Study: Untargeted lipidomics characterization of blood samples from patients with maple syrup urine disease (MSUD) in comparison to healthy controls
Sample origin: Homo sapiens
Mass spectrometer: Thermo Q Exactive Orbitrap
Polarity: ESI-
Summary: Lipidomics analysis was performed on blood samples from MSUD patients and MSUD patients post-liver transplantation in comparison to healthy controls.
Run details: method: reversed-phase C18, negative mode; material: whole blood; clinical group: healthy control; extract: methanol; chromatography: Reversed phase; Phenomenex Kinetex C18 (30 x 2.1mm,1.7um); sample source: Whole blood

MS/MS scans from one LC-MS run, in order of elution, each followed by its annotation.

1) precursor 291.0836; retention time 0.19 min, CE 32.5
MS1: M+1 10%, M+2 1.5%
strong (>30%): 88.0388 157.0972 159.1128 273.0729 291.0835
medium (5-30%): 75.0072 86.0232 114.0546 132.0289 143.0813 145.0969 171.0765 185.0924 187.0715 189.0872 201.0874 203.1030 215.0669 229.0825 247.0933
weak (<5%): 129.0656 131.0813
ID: Fragment formulas: 273.0729 C10H13N2O7-, 201.0874 C8H13N2O4-, 159.1128 C7H15N2O2-, 157.0972 C7H13N2O2-. Best structure, with high confidence: EDTA, O=C(O)CN(CCN(CC(=O)O)CC(=O)O)CC(=O)O (C10H16N2O8, [M-H]-).
Chance of each structure for C10H16N2O8 [M-H]-: 0.92 EDTA, O=C(O)CN(CCN(CC(=O)O)CC(=O)O)CC(=O)O; 0.08 not listed

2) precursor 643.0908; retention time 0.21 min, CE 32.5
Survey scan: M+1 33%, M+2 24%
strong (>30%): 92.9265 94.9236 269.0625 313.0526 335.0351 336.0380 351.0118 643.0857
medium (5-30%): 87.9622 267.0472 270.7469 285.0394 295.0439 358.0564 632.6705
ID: Unassigned.

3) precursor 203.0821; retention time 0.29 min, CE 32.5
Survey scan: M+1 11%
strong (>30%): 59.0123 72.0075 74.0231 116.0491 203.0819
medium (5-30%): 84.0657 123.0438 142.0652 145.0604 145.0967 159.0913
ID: Not annotated.

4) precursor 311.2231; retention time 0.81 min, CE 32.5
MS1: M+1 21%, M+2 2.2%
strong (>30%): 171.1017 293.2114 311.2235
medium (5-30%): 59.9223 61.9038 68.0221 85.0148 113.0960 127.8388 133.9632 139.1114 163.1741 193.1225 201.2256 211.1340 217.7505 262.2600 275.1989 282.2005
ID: Likely formula C18H32O4 ([M-H]-, ion C18H31O4-).

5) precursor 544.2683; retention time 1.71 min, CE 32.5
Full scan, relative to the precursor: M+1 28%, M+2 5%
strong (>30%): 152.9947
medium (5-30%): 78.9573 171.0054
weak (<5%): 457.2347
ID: Fragments: 171.0054 C3H8O6P-, 152.9947 C3H6O5P-. Lipid LPS 20:4 (C26H44NO9P, [M-H]-); chains and positions are not fixed.

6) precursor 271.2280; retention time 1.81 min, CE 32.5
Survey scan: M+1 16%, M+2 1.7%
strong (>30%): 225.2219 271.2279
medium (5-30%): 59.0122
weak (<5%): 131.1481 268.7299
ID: The ion is C16H31O3-. Likely class: Fatty Acyls.

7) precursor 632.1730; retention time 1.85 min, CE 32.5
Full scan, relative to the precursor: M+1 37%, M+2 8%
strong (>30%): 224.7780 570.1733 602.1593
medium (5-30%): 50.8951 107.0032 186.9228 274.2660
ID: No confident match or formula.

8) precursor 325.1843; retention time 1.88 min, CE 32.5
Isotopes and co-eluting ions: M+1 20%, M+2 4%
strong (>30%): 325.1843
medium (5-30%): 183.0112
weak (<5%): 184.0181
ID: Likely formula C18H30O3S ([M-H]-, ion C18H29O3S-). Likely class: Benzene and substituted derivatives.
Chance of each structure for C18H30O3S [M-H]-: 0.09 4-dodecan-3-ylbenzenesulfonic acid, CCCCCCCCCC(CC)c1ccc(S(=O)(=O)O)cc1; 0.09 4-dodecan-6-ylbenzenesulfonic acid, CCCCCCC(CCCCC)c1ccc(S(=O)(=O)O)cc1; 0.06 4-dodecan-2-ylbenzenesulfonic acid, CCCCCCCCCCC(C)c1ccc(S(=O)(=O)O)cc1; 0.05 Dodecylbenzenesulfonic acid, CCCCCCCCCCCCc1ccc(S(=O)(=O)O)cc1; 0.71 not listed

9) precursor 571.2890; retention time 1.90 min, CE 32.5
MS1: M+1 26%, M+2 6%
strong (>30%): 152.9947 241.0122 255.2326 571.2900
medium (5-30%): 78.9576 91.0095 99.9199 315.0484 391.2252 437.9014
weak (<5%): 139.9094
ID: Peaks explained: 255.2326 C16H31O2-, 152.9947 C3H6O5P-. lysophosphatidylinositol; LPI 16:0; C25H49O12P; [M-H]-. The spectrum gives chain length, not branching or attachment site.

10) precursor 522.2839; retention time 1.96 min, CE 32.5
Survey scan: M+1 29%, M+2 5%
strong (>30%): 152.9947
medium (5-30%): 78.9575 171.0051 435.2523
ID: Lipid LPS 18:1 (C24H46NO9P, [M-H]-); chains and positions are not fixed.

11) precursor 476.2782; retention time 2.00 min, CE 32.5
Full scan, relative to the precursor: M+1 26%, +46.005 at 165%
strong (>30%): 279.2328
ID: Level 3: LPE 18:2 | C23H44NO7P | [M-H]-.

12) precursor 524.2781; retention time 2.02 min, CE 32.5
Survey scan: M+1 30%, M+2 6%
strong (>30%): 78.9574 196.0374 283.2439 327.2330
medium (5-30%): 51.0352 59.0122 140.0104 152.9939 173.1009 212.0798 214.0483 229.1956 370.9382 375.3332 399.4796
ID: Lipid: LPE 22:6 (C27H44NO7P, [M-H]-).

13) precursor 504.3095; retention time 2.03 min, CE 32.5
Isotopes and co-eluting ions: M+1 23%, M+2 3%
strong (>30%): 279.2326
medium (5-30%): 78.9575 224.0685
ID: Fragment formulas: 279.2326 C18H31O2-, 224.0685 C7H15NO5P-. Likely formula C25H48NO7P ([M-H]-, ion C25H47NO7P-). Likely class: Glycerophospholipids.
Chance of each structure for C25H48NO7P [M-H]-: 0.13 CCCCCC=CCC=CCCCCCCCC(=O)OCC(O)COP(=O)(O)OCCN(C)C (in silico); 0.13 CCCCCC=CCC=CCCCCCCCC(=O)OC(CO)COP(=O)(O)OCCN(C)C; 0.74 not listed

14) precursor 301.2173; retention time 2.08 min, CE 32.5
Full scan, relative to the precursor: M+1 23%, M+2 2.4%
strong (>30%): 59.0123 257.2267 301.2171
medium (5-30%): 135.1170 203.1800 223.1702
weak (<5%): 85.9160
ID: Fragments: 257.2267 C19H29-, 223.1702 C14H23O2-, 203.1800 C15H23-, 135.1170 C10H15-. Lipid FA 20:5 (C20H30O2, [M-H]-); chains and positions are not fixed.

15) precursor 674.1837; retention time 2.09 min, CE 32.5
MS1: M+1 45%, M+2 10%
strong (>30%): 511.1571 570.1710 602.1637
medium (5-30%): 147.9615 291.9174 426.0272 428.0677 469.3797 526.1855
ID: No confident match or formula.

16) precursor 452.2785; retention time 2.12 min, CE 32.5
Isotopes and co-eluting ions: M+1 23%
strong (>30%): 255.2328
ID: lysophosphatidylethanolamine; LPE 16:0; C21H44NO7P; [M-H]-.

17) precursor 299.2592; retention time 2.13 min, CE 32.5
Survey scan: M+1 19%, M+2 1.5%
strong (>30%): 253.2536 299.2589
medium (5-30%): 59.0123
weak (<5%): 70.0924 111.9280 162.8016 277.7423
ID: The ion is C18H35O3-. Likely class: Fatty Acyls.

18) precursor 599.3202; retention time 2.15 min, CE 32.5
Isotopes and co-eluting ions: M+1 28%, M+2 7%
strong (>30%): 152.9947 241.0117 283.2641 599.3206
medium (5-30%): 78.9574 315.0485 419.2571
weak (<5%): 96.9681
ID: lysophosphatidylinositol; LPI 18:0; C27H53O12P; [M-H]-. Branching and the place of the chain on the backbone are not determined.

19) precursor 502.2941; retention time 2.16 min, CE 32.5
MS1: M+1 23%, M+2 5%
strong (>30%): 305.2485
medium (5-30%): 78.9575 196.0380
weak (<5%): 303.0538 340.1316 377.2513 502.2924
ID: Fragments are those of a lysophosphatidylethanolamine. Mass fits LPE 20:3, C25H46NO7P, as [M-H]-.

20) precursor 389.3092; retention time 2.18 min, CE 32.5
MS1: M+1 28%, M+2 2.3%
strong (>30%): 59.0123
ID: No confident match or formula.

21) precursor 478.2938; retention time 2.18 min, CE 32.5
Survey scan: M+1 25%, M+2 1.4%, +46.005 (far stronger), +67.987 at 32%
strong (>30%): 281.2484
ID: Lipid: LPE 18:1 (C23H46NO7P, [M-H]-). The chain is known only by its carbons and double bonds.

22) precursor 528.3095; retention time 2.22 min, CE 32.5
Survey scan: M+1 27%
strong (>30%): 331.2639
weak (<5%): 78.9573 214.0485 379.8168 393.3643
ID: [M-H]- of LPE 22:4, C27H48NO7P (rule-based lipid annotation). The chain is known only by its carbons and double bonds.

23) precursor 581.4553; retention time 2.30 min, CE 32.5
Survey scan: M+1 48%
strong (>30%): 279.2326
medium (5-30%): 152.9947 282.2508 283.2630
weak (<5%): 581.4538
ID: The ion is C36H62NaO4-. Another ion of the same compound would help confirm this.

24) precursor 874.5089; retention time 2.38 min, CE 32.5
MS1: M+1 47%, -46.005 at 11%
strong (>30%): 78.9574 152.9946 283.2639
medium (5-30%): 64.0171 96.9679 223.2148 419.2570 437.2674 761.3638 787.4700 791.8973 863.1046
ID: The ion is C44H77NO14P-.

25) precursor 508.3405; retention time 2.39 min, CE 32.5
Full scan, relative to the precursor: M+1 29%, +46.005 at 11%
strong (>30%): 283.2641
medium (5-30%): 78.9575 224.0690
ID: Likely formula C25H52NO7P ([M-H]-, ion C25H51NO7P-).
Chance of each structure for C25H52NO7P [M-H]-: 0.47 CCCCCCCCCCCCCCCCCC(=O)OCC(O)COP(=O)(O)OCCN(C)C; 0.53 not listed
